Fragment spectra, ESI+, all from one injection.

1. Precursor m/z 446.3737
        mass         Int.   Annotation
      69.070        0.048      C5H9+
      83.085        0.038
     164.083        0.271 C10H12O2+•
     165.091        1.000  C10H13O2+
     184.888        0.039
     188.044        0.053
     205.122        0.134  C13H17O2+
     392.988        0.033
     428.365        0.726 C27H46N3O+ (H2O lost)
     429.367        0.035
C27H48N3O2+ fits the precursor and fragments; [M+H]+ of C27H47N3O2. Structure not assigned. It comes off at 8.8 min.

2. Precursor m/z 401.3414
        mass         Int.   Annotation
      57.070        0.047      C4H9+
      62.980        0.035
      81.070        0.061      C6H9+
      95.085        0.204     C7H11+
     175.112        0.103   C12H15O+
     208.791        0.048
     210.058        0.052
     273.033        0.047
     365.320        0.092 C27H41+ (2 H2O lost)
     383.330        0.087 C27H43O+ (H2O lost)
     401.342        1.000 C27H45O2+ (precursor)
Composition C27H45O2+; not identified further. It comes off at 8.8 min.

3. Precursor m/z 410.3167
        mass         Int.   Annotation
      69.070        0.156      C5H9+
      81.070        0.345      C6H9+
      95.085        0.266     C7H11+
     107.085        0.157     C8H11+
     109.101        0.212     C8H13+
     121.101        0.155     C9H13+
     135.117        0.135    C10H15+
     150.067        0.216
     151.075        1.000   C9H11O2+
     152.081        0.054
     165.091        0.051
     177.091        0.053  C11H13O2+
     189.091        0.332  C12H13O2+
     191.106        0.401  C12H15O2+
     203.106        0.212  C13H15O2+
     203.179        0.057
     206.130        0.062
     410.319        0.213 C28H42O2+ (precursor)
Level 3: related to the [M]+ ion of delta-Tocotrienol, CC(C)=CCCC(C)=CCCC(C)=CCCC1(C)CCc2cc(O)cc(C)c2O1, with +CH2 (+14.0157 Da). That gives C28H42O2+. Suggests one more CH2 (methylated form or homolog). Treat the relationship as a lead only. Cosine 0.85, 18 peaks. It comes off at 9.1 min.

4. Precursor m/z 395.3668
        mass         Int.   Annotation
      69.070        0.115      C5H9+
      81.070        0.134      C6H9+
      83.086        0.085     C6H11+
      95.086        0.141     C7H11+
      97.101        0.077     C7H13+
     105.071        0.096      C8H9+
     109.101        0.129     C8H13+
     111.117        0.092     C8H15+
     133.101        0.155    C10H13+
     135.116        0.072    C10H15+
     145.101        0.357    C11H13+
     147.117        0.258    C11H15+
     159.117        0.353    C12H15+
     161.132        0.075    C12H17+
     173.132        0.108    C13H17+
     195.797        0.071
     320.172        0.073
     395.368        1.000 C29H47+ (precursor)
Composition C29H47+; not identified further. Likely class: Steroids and steroid derivatives. It comes off at 9.1 min.
Structure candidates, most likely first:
Ikshusterol, CCC(CCC(C)C1CCC2C3C(O)C=C4CC(O)CCC4(C)C3CCC12C)C(C)C as [M+H-2H2O]+: 14%
Stigmast-4-ene-3,6-diol, CCC(CCC(C)C1CCC2C3CC(O)C4=CC(O)CCC4(C)C3CCC12C)C(C)C as [M+H-2H2O]+: 4%
CCC(CCC(C)(O)C1CCC2C3CC=C4CC(O)CCC4(C)C3CCC21C)C(C)C as [M+H-2H2O]+: 4%
CCC(CCC(C)C1CCC2C3C=CC4=CC=CCC4(C)C3CCC12C)C(C)C as [M+H]+: 4%
other: 74%

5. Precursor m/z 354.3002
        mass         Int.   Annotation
      56.963        0.049
      58.029        0.041    C2H4NO+
      63.898        0.047
      67.055        0.050      C5H7+
      69.070        0.063      C5H9+
      70.065        0.419     C4H8N+
      84.045        0.057    C4H6NO+
      95.085        0.106     C7H11+
     103.075        0.048   C5H11O2+
     140.143        0.054    C9H18N+
     168.175        0.689   C11H22N+
     180.138        0.120  C11H18NO+
     206.009        0.057
     212.165        1.000 C12H22NO2+
     213.168        0.058
     240.197        0.057
     354.300        0.389 C21H40NO3+ (precursor)
Composition C21H40NO3+; not identified further. It comes off at 9.2 min.

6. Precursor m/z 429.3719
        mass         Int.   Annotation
      57.070        0.105      C4H9+
      69.070        0.034
      71.086        0.119     C5H11+
      81.070        0.038
      85.101        0.072     C6H13+
      95.085        0.038
     149.096        0.069   C10H13O+
     163.111        0.175   C11H15O+
     164.083        0.084
     165.091        1.000  C10H13O2+
     166.095        0.031
     175.112        0.061   C12H15O+
     177.091        0.106  C11H13O2+
     191.106        0.086  C12H15O2+
     205.122        0.144  C13H17O2+
     233.154        0.032
     429.373        0.160 C29H49O2+ (precursor)
Composition C29H49O2+; not identified further. Likely class: Prenol lipids. It comes off at 9.6 min.
Structure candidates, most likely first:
Cc1c(C)c2c(c(C)c1O)C=CC(C)(CCCC(C)CCCC(C)CCCC(C)C)O2 as [M+H]+: 12%
Tocopherylquinone, CC1=C(C)C(=O)C(CCC(C)(O)CCCC(C)CCCC(C)CCCC(C)C)=C(C)C1=O as [M+H-H2O]+: 9%
Cc1c(C)c2c(c(C)c1O)CCC(C)(CCCC(C)CCCC(C)CCCC(C)(C)O)O2 as [M+H-H2O]+: 4%
13-hydroxy-alpha-tocopherol, Cc1c(C)c2c(c(C)c1O)CCC(C)(CCCC(C)CCCC(C)CCCC(C)CO)O2 as [M+H-H2O]+: 3%
other: 72%

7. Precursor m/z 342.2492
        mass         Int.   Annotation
      72.081        0.478    C4H10N+
      82.065        0.033
      86.096        0.166    C5H12N+
      90.977        0.035
      93.068        0.032
      99.092        1.000   C5H11N2+
     100.075        0.195   C5H10NO+
     100.094        0.032
     141.113        0.187   C6H13N4+
     142.098        0.041  C6H12N3O+
     156.138        0.288   C9H18NO+
     184.132        0.128 C10H18NO2+
     205.993        0.033
     282.218        0.118 C15H28N3O2+ (CH4N2O lost)
     324.239        0.671 C16H30N5O2+ (H2O lost)
     342.249        0.355 C16H32N5O3+ (precursor)
C16H32N5O3+; most likely C16H31N5O3 as [M+H]+. No structure assigned. It comes off at 11.8 min.
Structure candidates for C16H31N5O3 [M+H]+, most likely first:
CCCC(=O)NC(CC(C)C)C(=O)NC(C=O)CCCN=C(N)N: 15%
CC(C)CC(=O)NC(C(=O)NC(C=O)CCCNC(=N)N)C(C)C (in silico): 4%
other: 81%

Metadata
Species: Homo sapiens
Mass spectrometer: Q Exactive
Preparation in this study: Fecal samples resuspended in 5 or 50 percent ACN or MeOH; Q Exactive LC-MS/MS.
Material: feces
Extract: 50% acetonitrile
Title: Fecal characterization test dataset
Accession: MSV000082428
